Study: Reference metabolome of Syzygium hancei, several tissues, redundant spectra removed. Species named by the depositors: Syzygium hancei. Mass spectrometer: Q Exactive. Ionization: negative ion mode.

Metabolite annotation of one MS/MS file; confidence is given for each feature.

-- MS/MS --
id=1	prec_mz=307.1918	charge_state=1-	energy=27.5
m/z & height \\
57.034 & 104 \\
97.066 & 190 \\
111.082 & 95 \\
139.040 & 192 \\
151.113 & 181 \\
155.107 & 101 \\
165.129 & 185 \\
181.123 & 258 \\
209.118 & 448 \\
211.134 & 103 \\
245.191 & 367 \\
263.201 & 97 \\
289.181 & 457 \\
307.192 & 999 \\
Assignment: The ion is C18H27O4-. Estimated probability 1.00.
Assigned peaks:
- 57.034: C3H5O-
- 97.066: C6H9O-
- 111.082: C7H11O-
- 139.040: C7H7O3-
- 151.113: C10H15O-
- 155.107: C9H15O2-
- 165.129: C11H17O-
- 181.123: C11H17O2-
- 209.118: C12H17O3-
- 211.134: C12H19O3-
- 245.191: C17H25O-
- 289.181: C18H25O3-
- 307.192: C18H27O4- precursor

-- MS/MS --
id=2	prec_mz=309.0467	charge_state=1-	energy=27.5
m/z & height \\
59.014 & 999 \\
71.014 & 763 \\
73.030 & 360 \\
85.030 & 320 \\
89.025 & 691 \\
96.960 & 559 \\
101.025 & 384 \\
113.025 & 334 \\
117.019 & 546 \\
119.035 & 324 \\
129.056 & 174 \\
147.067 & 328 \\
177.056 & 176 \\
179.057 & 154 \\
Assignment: Likely formula C10H14O11 ([M-H]-, ion C10H13O11-). Estimated probability 0.91.
Assigned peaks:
- 59.014: C2H3O2-
- 71.014: C3H3O2-
- 73.030: C3H5O2-
- 85.030: C4H5O2-
- 89.025: C3H5O3-
- 101.025: C4H5O3-
- 113.025: C5H5O3-
- 117.019: C4H5O4-
- 119.035: C4H7O4-
- 129.056: C6H9O3-
- 147.067: C6H11O4-
- 179.057: C6H11O6-

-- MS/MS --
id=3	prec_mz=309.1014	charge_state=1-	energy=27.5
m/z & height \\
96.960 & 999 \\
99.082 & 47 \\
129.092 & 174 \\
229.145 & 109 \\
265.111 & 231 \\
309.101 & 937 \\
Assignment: Likely formula C12H22O7S ([M-H]-, ion C12H21O7S-). Estimated probability 0.92.
Assigned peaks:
- 96.960: HO4S-
- 99.082: C6H11O-
- 129.092: C7H13O2-
- 229.145: C12H21O4-
- 265.111: C11H21O5S-
- 309.101: C12H21O7S- precursor

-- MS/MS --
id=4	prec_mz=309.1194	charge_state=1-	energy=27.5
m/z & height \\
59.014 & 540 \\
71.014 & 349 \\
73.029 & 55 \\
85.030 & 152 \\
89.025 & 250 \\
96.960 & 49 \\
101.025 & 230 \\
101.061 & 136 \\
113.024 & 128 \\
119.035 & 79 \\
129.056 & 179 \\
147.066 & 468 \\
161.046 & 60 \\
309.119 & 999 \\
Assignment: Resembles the [M-H]- spectrum of Trehalose (OCC1OC(OC2OC(CO)C(O)C(O)C2O)C(O)C(O)C1O, m/z 341.1089); the precursor differs by -O2. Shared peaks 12, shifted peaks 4. Formula C12H22O9, [M-H]-. Reads as two oxygens fewer. The scaffold is a hypothesis.
Assigned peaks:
- 59.014: C2H3O2-
- 71.014: C3H3O2-
- 73.029: C3H5O2-
- 85.030: C4H5O2-
- 89.025: C3H5O3-
- 101.025: C4H5O3-
- 113.024: C5H5O3-
- 119.035: C4H7O4-
- 129.056: C6H9O3-
- 147.066: C6H11O4-
- 161.046: C6H9O5-
- 309.119: C12H21O9- precursor

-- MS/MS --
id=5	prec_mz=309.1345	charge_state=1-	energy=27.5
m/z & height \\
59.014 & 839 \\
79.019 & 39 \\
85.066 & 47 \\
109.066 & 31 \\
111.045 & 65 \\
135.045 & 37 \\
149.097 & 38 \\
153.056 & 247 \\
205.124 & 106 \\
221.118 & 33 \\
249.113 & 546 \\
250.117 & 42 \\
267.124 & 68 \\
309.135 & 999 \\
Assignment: The ion is C16H21O6-. Estimated probability 1.00.
Assigned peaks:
- 59.014: C2H3O2-
- 79.019: C5H3O-
- 85.066: C5H9O-
- 111.045: C6H7O2-
- 135.045: C8H7O2-
- 149.097: C10H13O-
- 153.056: C8H9O3-
- 205.124: C13H17O2-
- 249.113: C14H17O4-
- 267.124: C14H19O5-
- 309.135: C16H21O6- precursor

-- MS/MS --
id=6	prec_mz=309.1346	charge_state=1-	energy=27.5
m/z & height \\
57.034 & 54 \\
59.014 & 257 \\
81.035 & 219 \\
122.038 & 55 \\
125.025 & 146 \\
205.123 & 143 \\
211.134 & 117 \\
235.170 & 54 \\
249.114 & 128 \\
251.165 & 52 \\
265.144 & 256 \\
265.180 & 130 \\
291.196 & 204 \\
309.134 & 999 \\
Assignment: The ion is C16H21O6-. Estimated probability 1.00.
Assigned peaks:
- 57.034: C3H5O-
- 59.014: C2H3O2-
- 81.035: C5H5O-
- 122.038: C7H6O2-•
- 125.025: C6H5O3-
- 205.123: C13H17O2-
- 211.134: C12H19O3-
- 249.114: C14H17O4-
- 265.144: C15H21O4-
- 309.134: C16H21O6- precursor

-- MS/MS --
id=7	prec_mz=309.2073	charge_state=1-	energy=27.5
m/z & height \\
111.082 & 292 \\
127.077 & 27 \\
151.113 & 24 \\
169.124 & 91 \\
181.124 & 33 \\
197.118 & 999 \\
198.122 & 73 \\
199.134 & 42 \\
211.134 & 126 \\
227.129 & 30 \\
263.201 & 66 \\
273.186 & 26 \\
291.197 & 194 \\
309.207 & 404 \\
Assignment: The ion is C18H29O4-. Estimated probability 1.00.
Assigned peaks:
- 111.082: C7H11O-
- 169.124: C10H17O2-
- 197.118: C11H17O3-
- 199.134: C11H19O3-
- 211.134: C12H19O3-
- 263.201: C17H27O2-
- 291.197: C18H27O3-
- 309.207: C18H29O4- precursor

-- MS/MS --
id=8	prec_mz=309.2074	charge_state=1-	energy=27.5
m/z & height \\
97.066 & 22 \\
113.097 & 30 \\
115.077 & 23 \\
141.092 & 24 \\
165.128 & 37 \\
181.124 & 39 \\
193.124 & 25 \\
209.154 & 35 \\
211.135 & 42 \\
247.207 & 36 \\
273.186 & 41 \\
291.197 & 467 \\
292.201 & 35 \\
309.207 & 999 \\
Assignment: The ion is C18H29O4-. Estimated probability 1.00.
Assigned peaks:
- 97.066: C6H9O-
- 113.097: C7H13O-
- 115.077: C6H11O2-
- 141.092: C8H13O2-
- 165.128: C11H17O-
- 181.124: C11H17O2-
- 193.124: C12H17O2-
- 209.154: C13H21O2-
- 211.135: C12H19O3-
- 247.207: C17H27O-
- 273.186: C18H25O2-
- 291.197: C18H27O3-
- 309.207: C18H29O4- precursor

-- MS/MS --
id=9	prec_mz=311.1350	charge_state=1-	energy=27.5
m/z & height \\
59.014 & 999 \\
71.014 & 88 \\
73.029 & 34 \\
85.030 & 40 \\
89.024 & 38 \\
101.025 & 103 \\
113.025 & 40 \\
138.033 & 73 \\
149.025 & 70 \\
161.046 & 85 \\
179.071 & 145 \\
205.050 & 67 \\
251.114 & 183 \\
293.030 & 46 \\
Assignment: Best ion formula, uncertain: C12H23O9-. Estimated probability 0.51.
Assigned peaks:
- 59.014: C2H3O2-
- 71.014: C3H3O2-
- 85.030: C4H5O2-
- 101.025: C4H5O3-
- 113.025: C5H5O3-
- 149.025: C8H5O3-
- 161.046: C6H9O5-
- 179.071: C10H11O3-
- 251.114: C10H19O7-

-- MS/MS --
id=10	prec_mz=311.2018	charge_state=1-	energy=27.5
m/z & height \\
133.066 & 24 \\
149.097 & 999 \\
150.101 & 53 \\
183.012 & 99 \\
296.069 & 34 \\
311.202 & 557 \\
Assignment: Likely formula C21H28O2 ([M-H]-, ion C21H27O2-). Estimated probability 1.00.
Possible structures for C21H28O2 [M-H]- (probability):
- 4-tert-butyl-2-[(5-tert-butyl-2-hydroxyphenyl)methyl]phenol, CC(C)(C)c1ccc(O)c(Cc2cc(C(C)(C)C)ccc2O)c1 0.13
- Cc1ccc(C(C)C)c(O)c1Cc1c(C)ccc(C(C)C)c1O 0.09
- 2-tert-butyl-6-[(3-tert-butyl-2-hydroxyphenyl)methyl]phenol, CC(C)(C)c1cccc(Cc2cccc(C(C)(C)C)c2O)c1O 0.05
- 4-butan-2-yl-2-[(5-butan-2-yl-2-hydroxyphenyl)methyl]phenol, CCC(C)c1ccc(O)c(Cc2cc(C(C)CC)ccc2O)c1 0.04
- Cc1cc(Cc2cc(C)c(C(C)C)cc2O)c(O)cc1C(C)C 0.03
- something else 0.66
Assigned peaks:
- 149.097: C10H13O-
- 311.202: C21H27O2- precursor

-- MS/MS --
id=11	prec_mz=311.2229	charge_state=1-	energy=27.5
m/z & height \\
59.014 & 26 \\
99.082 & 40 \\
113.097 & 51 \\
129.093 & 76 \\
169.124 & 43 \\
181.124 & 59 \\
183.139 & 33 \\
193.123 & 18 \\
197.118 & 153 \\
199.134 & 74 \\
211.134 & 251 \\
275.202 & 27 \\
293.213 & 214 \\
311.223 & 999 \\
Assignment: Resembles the [M-H]- spectrum of FA 18:2;O (m/z 295.2279); the precursor differs by +O. (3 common, 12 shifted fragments) That gives C18H32O4 ([M-H]-). Treat the relationship as a lead only.
Assigned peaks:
- 113.097: C7H13O-
- 129.093: C7H13O2-
- 169.124: C10H17O2-
- 181.124: C11H17O2-
- 183.139: C11H19O2-
- 193.123: C12H17O2-
- 197.118: C11H17O3-
- 199.134: C11H19O3-
- 211.134: C12H19O3-
- 275.202: C18H27O2-
- 293.213: C18H29O3-
- 311.223: C18H31O4- precursor

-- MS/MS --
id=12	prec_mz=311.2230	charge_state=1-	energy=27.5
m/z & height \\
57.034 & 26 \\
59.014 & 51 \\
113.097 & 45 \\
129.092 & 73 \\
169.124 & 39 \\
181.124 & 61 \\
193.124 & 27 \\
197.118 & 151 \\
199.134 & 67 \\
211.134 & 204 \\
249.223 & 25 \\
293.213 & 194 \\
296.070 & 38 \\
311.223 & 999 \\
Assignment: Likely formula C18H32O4 ([M-H]-, ion C18H31O4-). Estimated probability 0.95.
Possible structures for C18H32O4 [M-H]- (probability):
- CCCCCC1OC1CC1OC1CCCCCCCC(=O)O 0.16
- something else 0.84
Assigned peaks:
- 57.034: C3H5O-
- 59.014: C2H3O2-
- 113.097: C7H13O-
- 129.092: C7H13O2-
- 169.124: C10H17O2-
- 181.124: C11H17O2-
- 193.124: C12H17O2-
- 197.118: C11H17O3-
- 199.134: C11H19O3-
- 211.134: C12H19O3-
- 249.223: C17H29O-
- 293.213: C18H29O3-
- 311.223: C18H31O4- precursor

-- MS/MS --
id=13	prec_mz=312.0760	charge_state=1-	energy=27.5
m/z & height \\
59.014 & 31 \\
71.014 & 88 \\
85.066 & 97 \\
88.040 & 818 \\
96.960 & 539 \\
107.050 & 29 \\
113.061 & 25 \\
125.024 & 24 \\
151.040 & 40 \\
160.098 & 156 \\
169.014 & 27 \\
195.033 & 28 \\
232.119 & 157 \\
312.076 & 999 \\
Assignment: Likely formula C10H19NO8S ([M-H]-, ion C10H18NO8S-). Estimated probability 0.98.
Assigned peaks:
- 71.014: C3H3O2-
- 85.066: C5H9O-
- 88.040: C3H6NO2-
- 96.960: HO4S-
- 151.040: C8H7O3-
- 160.098: C7H14NO3-
- 232.119: C10H18NO5-
- 312.076: C10H18NO8S- precursor

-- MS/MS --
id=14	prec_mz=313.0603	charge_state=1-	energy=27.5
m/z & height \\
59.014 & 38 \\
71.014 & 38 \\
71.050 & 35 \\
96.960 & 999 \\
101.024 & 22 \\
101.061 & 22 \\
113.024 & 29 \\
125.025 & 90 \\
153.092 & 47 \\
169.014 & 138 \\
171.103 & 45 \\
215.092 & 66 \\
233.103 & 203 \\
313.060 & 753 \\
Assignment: Likely formula C10H18O9S ([M-H]-, ion C10H17O9S-). Estimated probability 0.96.
Assigned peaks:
- 96.960: HO4S-
- 125.025: C6H5O3-
- 153.092: C9H13O2-
- 169.014: C7H5O5-
- 171.103: C9H15O3-
- 215.092: C10H15O5-
- 233.103: C10H17O6-
- 313.060: C10H17O9S- precursor

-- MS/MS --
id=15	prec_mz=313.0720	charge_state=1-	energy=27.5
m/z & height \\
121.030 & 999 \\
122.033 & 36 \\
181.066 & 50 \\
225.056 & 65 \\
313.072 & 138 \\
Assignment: Likely formula C17H14O6 ([M-H]-, ion C17H13O6-). Estimated probability 0.98.
Assigned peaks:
- 121.030: C7H5O2-
- 181.066: C13H9O-
- 225.056: C14H9O3-
- 313.072: C17H13O6- precursor

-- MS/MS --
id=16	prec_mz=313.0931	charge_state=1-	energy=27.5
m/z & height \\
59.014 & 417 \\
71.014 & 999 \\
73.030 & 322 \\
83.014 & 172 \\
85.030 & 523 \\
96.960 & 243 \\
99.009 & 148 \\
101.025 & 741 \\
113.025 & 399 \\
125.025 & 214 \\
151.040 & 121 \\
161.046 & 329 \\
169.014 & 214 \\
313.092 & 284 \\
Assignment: Likely formula C14H18O8 ([M-H]-, ion C14H17O8-). Estimated probability 0.90.
Assigned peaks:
- 59.014: C2H3O2-
- 71.014: C3H3O2-
- 73.030: C3H5O2-
- 83.014: C4H3O2-
- 85.030: C4H5O2-
- 99.009: C4H3O3-
- 101.025: C4H5O3-
- 113.025: C5H5O3-
- 125.025: C6H5O3-
- 151.040: C8H7O3-
- 161.046: C6H9O5-
- 169.014: C7H5O5-
- 313.092: C14H17O8- precursor

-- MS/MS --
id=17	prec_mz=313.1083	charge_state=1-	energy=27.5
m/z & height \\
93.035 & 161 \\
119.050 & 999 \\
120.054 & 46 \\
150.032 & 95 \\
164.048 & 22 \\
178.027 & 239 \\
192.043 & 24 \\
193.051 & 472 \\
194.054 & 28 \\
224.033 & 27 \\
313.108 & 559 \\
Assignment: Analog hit: Sakuranetin | COc1cc(O)c2c(c1)OC(c1ccc(O)cc1)CC2=O | [M-H]- | delta +28.0313 | +C2H4. (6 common, 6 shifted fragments) Ion C18H17O5-, neutral C18H18O5. Treat the relationship as a lead only.
Assigned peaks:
- 93.035: C6H5O-
- 119.050: C8H7O-
- 178.027: C9H6O4-•
- 193.051: C10H9O4-
- 313.108: C18H17O5- precursor

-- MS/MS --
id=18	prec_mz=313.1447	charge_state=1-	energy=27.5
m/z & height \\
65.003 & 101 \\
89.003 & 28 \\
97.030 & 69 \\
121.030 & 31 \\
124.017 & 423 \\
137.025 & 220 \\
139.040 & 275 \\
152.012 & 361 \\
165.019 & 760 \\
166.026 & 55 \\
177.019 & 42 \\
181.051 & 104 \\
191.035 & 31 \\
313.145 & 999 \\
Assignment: Likely formula C19H22O4 ([M-H]-, ion C19H21O4-). Estimated probability 0.99.
Assigned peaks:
- 65.003: C4HO-
- 97.030: C5H5O2-
- 121.030: C7H5O2-
- 124.017: C6H4O3-•
- 137.025: C7H5O3-
- 139.040: C7H7O3-
- 152.012: C7H4O4-•
- 165.019: C8H5O4-
- 177.019: C9H5O4-
- 181.051: C9H9O4-
- 191.035: C10H7O4-
- 313.145: C19H21O4- precursor

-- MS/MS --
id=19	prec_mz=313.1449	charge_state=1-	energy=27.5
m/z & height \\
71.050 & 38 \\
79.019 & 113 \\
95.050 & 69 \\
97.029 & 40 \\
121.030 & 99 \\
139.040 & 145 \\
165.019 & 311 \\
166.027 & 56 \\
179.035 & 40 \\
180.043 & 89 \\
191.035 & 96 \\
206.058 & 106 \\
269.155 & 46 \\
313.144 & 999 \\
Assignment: Likely formula C19H22O4 ([M-H]-, ion C19H21O4-). Estimated probability 1.00.
Assigned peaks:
- 71.050: C4H7O-
- 79.019: C5H3O-
- 95.050: C6H7O-
- 97.029: C5H5O2-
- 121.030: C7H5O2-
- 139.040: C7H7O3-
- 165.019: C8H5O4-
- 166.027: C8H6O4-•
- 179.035: C9H7O4-
- 180.043: C9H8O4-•
- 191.035: C10H7O4-
- 206.058: C11H10O4-•
- 269.155: C18H21O2-
- 313.144: C19H21O4- precursor

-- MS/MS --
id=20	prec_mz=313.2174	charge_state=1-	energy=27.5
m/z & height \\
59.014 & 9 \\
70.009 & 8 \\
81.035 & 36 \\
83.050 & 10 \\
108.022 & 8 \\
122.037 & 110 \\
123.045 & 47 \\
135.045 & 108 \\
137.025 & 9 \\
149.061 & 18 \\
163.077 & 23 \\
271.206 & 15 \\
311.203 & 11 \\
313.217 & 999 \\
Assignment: Likely formula C21H30O2 ([M-H]-, ion C21H29O2-). Likely class: Phenols. Estimated probability 0.99.
Possible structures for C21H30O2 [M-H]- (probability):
- 5-(8,11,14-pentadecatrienyl)resorcinol, C=CCC=CCC=CCCCCCCCc1cc(O)cc(O)c1 0.19
- something else 0.81
Assigned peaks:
- 59.014: C2H3O2-
- 81.035: C5H5O-
- 83.050: C5H7O-
- 122.037: C7H6O2-•
- 123.045: C7H7O2-
- 135.045: C8H7O2-
- 149.061: C9H9O2-
- 163.077: C10H11O2-
- 271.206: C19H27O-
- 313.217: C21H29O2- precursor

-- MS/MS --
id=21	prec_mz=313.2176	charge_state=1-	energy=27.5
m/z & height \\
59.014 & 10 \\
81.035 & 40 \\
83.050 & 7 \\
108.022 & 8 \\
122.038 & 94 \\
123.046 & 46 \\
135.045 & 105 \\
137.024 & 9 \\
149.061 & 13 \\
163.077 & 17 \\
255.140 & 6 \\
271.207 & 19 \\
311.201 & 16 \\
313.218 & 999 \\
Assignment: Likely formula C21H30O2 ([M-H]-, ion C21H29O2-). Likely class: Phenols. Estimated probability 0.99.
Possible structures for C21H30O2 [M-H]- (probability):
- 5-(8,11,14-pentadecatrienyl)resorcinol, C=CCC=CCC=CCCCCCCCc1cc(O)cc(O)c1 0.19
- something else 0.81
Assigned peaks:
- 59.014: C2H3O2-
- 81.035: C5H5O-
- 83.050: C5H7O-
- 122.038: C7H6O2-•
- 123.046: C7H7O2-
- 135.045: C8H7O2-
- 149.061: C9H9O2-
- 163.077: C10H11O2-
- 255.140: C17H19O2-
- 271.207: C19H27O-
- 313.218: C21H29O2- precursor

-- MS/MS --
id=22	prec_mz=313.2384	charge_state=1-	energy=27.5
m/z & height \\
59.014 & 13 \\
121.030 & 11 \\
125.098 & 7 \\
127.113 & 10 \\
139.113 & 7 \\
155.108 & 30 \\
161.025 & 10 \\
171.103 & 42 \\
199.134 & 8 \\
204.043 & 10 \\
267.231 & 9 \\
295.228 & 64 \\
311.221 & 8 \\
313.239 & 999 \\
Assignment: The ion is C18H33O4-. Likely class: Fatty Acyls. Estimated probability 1.00.
Assigned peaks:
- 59.014: C2H3O2-
- 121.030: C7H5O2-
- 125.098: C8H13O-
- 127.113: C8H15O-
- 139.113: C9H15O-
- 155.108: C9H15O2-
- 171.103: C9H15O3-
- 199.134: C11H19O3-
- 295.228: C18H31O3-
- 313.239: C18H33O4- precursor

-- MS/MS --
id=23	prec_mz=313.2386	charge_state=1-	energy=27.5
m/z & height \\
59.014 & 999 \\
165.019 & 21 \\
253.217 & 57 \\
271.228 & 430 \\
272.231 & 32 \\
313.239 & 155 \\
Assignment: The ion is C18H33O4-. Likely class: Fatty Acyls. Estimated probability 1.00.
Assigned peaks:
- 59.014: C2H3O2-
- 253.217: C16H29O2-
- 271.228: C16H31O3-
- 313.239: C18H33O4- precursor

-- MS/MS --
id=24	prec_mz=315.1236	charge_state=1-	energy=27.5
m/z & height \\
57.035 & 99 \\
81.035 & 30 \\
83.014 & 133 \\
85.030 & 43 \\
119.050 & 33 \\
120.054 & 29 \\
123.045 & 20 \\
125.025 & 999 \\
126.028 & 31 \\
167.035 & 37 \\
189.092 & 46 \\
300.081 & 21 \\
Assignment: Best ion formula, uncertain: C18H19O5-. Estimated probability 0.81.
Assigned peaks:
- 57.035: C3H5O-
- 83.014: C4H3O2-
- 85.030: C4H5O2-
- 125.025: C6H5O3-
- 189.092: C12H13O2-

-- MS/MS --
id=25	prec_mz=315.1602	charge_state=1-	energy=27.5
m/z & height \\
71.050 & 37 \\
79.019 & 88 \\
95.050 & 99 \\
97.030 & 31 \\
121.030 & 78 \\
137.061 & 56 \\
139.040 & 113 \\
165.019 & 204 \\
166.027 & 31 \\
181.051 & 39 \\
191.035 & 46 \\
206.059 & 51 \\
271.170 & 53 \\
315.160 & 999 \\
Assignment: Likely formula C19H24O4 ([M-H]-, ion C19H23O4-). Estimated probability 1.00.
Assigned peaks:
- 71.050: C4H7O-
- 79.019: C5H3O-
- 95.050: C6H7O-
- 97.030: C5H5O2-
- 121.030: C7H5O2-
- 137.061: C8H9O2-
- 139.040: C7H7O3-
- 165.019: C8H5O4-
- 166.027: C8H6O4-•
- 181.051: C9H9O4-
- 191.035: C10H7O4-
- 206.059: C11H10O4-•
- 271.170: C18H23O2-
- 315.160: C19H23O4- precursor

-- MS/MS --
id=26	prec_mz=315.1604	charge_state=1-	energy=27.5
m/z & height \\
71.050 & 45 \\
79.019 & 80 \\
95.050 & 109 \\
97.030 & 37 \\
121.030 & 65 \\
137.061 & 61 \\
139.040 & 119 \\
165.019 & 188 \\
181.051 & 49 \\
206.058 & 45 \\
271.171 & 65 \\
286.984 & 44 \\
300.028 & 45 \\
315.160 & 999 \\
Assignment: Likely formula C19H24O4 ([M-H]-, ion C19H23O4-). Estimated probability 1.00.
Assigned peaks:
- 71.050: C4H7O-
- 79.019: C5H3O-
- 95.050: C6H7O-
- 97.030: C5H5O2-
- 121.030: C7H5O2-
- 137.061: C8H9O2-
- 139.040: C7H7O3-
- 165.019: C8H5O4-
- 181.051: C9H9O4-
- 206.058: C11H10O4-•
- 271.171: C18H23O2-
- 315.160: C19H23O4- precursor

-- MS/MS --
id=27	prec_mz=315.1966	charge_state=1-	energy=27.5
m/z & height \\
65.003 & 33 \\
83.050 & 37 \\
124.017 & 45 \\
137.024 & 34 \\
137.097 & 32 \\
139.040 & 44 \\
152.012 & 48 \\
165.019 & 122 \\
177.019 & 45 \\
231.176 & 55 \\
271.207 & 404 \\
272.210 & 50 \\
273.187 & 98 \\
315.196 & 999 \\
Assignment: Likely formula C20H28O3 ([M-H]-, ion C20H27O3-). Estimated probability 0.98.
Assigned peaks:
- 65.003: C4HO-
- 83.050: C5H7O-
- 124.017: C6H4O3-•
- 137.024: C7H5O3-
- 137.097: C9H13O-
- 139.040: C7H7O3-
- 231.176: C16H23O-
- 271.207: C19H27O-
- 273.187: C18H25O2-
- 315.196: C20H27O3- precursor

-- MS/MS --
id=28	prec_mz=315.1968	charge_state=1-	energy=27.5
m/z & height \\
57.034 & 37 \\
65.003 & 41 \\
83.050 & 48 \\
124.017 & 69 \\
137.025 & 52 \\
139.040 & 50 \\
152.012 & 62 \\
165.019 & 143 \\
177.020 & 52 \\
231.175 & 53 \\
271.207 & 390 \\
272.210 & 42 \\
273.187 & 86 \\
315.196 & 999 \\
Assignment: Likely formula C20H28O3 ([M-H]-, ion C20H27O3-). Estimated probability 0.98.
Assigned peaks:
- 57.034: C3H5O-
- 65.003: C4HO-
- 83.050: C5H7O-
- 124.017: C6H4O3-•
- 137.025: C7H5O3-
- 139.040: C7H7O3-
- 231.175: C16H23O-
- 271.207: C19H27O-
- 273.187: C18H25O2-
- 315.196: C20H27O3- precursor

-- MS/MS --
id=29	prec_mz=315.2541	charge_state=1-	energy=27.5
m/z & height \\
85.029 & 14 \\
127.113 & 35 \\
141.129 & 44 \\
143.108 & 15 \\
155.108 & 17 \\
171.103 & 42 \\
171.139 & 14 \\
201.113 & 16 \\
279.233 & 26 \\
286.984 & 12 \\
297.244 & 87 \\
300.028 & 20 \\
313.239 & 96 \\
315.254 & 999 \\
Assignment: Tentative: 9,10-Dihydroxystearic acid (C18H36O4, [M-H]-), CCCCCCCCC(O)C(O)CCCCCCCC(=O)O, or a close isomer. Lipid shorthand: FA 18:0;O2. Chain, branch and double-bond positions are not determined.
Assigned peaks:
- 127.113: C8H15O-
- 141.129: C9H17O-
- 155.108: C9H15O2-
- 171.103: C9H15O3-
- 171.139: C10H19O2-
- 201.113: C10H17O4-
- 279.233: C18H31O2-
- 297.244: C18H33O3-
- 315.254: C18H35O4- precursor

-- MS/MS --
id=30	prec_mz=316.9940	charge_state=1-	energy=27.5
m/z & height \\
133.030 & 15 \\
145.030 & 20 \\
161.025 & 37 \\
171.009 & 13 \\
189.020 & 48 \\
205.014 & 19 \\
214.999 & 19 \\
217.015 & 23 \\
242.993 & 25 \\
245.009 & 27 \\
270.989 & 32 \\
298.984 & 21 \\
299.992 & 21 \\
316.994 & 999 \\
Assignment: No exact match. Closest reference: Ellagic acid, O=c1oc2c(O)c(O)cc3c(=O)oc4c(O)c(O)cc1c4c23 ([M-H]- 300.9990), shifted by +15.9949 (+O). 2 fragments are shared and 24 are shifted. So [M-H]- of C14H6O9. Probably an extra oxygen (hydroxylated or oxidized form); the site is not known. The scaffold is a hypothesis.
